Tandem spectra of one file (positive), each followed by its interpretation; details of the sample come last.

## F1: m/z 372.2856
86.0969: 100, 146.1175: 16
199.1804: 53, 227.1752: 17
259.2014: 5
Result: C19H38N3O4+; most likely C19H37N3O4 as [M+H]+. No structure assigned. Elutes at 5.9 min.

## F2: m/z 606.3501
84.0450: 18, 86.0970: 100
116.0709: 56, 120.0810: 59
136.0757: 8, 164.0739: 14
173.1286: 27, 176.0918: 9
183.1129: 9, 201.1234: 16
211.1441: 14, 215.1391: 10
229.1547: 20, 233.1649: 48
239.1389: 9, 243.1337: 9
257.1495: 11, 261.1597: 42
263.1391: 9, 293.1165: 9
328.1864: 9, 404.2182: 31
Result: C30H48N5O8+; most likely C30H47N5O8 as [M+H]+. No structure assigned. Elutes at 5.9 min.

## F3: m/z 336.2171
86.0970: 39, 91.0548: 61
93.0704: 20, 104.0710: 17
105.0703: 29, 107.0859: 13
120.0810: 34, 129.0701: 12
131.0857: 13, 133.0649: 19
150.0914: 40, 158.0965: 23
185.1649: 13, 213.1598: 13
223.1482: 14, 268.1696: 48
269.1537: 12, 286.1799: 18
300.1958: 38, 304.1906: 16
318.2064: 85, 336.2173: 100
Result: C19H30NO4+; most likely C19H29NO4 as [M+H]+. No structure assigned. Elutes at 5.9 min.

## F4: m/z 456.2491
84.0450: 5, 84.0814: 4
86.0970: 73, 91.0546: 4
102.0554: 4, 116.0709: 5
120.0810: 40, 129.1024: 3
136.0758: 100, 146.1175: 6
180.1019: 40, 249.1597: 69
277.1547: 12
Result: C25H34N3O5+; most likely C25H33N3O5 as [M+H]+. No structure assigned. Class: Polypeptides. Elutes at 5.9 min.
Ranked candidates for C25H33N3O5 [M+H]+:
  COC(=O)C(Cc1ccccc1)NC(=O)C(Cc1ccc(O)cc1)NC(=O)C(N)CC(C)C (in silico): 12%
  none of these: 88%

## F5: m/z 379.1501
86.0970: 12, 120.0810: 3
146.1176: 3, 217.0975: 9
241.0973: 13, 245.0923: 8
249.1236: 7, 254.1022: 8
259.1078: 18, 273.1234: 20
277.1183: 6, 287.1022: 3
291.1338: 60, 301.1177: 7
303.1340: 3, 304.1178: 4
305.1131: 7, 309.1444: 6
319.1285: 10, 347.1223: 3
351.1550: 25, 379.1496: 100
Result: Fragments: 351.1550 C17H23N2O6+, 291.1338 C15H19N2O4+, 273.1234 C15H17N2O3+, 259.1078 C14H15N2O3+. Tentative composition C18H23N2O7+. Elutes at 5.9 min.

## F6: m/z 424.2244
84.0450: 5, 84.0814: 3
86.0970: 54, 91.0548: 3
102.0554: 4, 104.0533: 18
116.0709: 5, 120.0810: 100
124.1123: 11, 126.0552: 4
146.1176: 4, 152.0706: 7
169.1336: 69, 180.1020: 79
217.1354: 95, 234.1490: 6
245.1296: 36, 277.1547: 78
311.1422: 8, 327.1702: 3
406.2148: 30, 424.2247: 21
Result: C21H34N3O4S+; most likely C21H33N3O4S as [M+H]+. No structure assigned. Elutes at 6.0 min.

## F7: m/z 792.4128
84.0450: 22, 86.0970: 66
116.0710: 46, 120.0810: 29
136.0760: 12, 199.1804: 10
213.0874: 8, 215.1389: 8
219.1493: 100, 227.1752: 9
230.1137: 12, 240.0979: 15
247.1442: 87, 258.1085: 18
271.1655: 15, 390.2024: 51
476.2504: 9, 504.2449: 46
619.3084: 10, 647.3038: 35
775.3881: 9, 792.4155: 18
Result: Fragments: 247.1442 C14H19N2O2+, 219.1493 C13H19N2O+. C37H58N7O12+; most likely C37H57N7O12 as [M+H]+. No structure assigned. Elutes at 6.0 min.

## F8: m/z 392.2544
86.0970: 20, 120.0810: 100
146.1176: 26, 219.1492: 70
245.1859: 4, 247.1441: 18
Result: Peaks explained: 219.1492 C13H19N2O+, 146.1176 C7H16NO2+, 86.0970 C5H12N+. C21H34N3O4+; most likely C21H33N3O4 as [M+H]+. No structure assigned. Elutes at 6.1 min.

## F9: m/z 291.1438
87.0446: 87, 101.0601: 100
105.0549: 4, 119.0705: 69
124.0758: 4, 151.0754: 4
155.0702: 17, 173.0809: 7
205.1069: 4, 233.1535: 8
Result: C13H23O7+; most likely C13H22O7 as [M+H]+. No structure assigned. Elutes at 6.1 min.
Ranked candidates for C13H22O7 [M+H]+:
  COC(=O)CC(C)OC(=O)CC(C)OC(=O)CC(C)O: 34%
  none of these: 66%

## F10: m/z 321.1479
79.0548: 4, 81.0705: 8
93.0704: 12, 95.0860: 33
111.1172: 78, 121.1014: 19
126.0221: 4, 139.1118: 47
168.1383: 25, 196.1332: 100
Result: Tentative composition C13H25N2O5S+. Elutes at 6.2 min.
Ranked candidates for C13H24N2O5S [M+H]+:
  CCCCCCC=CC(=O)NCC(=O)NCCS(=O)(=O)O (in silico): 14%
  none of these: 86%

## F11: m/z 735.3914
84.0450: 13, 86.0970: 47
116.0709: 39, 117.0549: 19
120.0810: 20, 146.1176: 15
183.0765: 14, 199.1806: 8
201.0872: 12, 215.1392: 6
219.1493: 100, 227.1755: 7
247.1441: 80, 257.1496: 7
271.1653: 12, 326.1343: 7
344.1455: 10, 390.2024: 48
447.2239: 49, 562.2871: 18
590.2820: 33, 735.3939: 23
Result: Fragments: 390.2024 C20H28N3O5+, 247.1441 C14H19N2O2+, 219.1493 C13H19N2O+, 86.0970 C5H12N+. C35H55N6O11+; most likely C35H54N6O11 as [M+H]+. No structure assigned. Elutes at 6.2 min.

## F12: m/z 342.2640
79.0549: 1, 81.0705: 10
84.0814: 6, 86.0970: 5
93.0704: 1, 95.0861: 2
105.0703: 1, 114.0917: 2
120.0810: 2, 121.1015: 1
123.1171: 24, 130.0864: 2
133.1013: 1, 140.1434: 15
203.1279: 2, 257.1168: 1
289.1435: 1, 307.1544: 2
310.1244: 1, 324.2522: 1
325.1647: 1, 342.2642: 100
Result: Main product ions: 140.1434 C9H18N+, 123.1171 C9H15+. Composition C19H36NO4+; not identified further. Class: Fatty Acyls. Elutes at 6.2 min.

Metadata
Source given for the study: Lingulodinium
MS platform: Q Exactive
Study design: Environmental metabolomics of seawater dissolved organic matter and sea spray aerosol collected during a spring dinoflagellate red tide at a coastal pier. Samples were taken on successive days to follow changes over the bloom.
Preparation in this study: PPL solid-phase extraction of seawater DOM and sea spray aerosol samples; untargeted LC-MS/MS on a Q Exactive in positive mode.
Sample metadata: material: seawater dissolved organic matter (PPL extracted); method: positive mode; setting: coastal pier, red tide bloom
Title: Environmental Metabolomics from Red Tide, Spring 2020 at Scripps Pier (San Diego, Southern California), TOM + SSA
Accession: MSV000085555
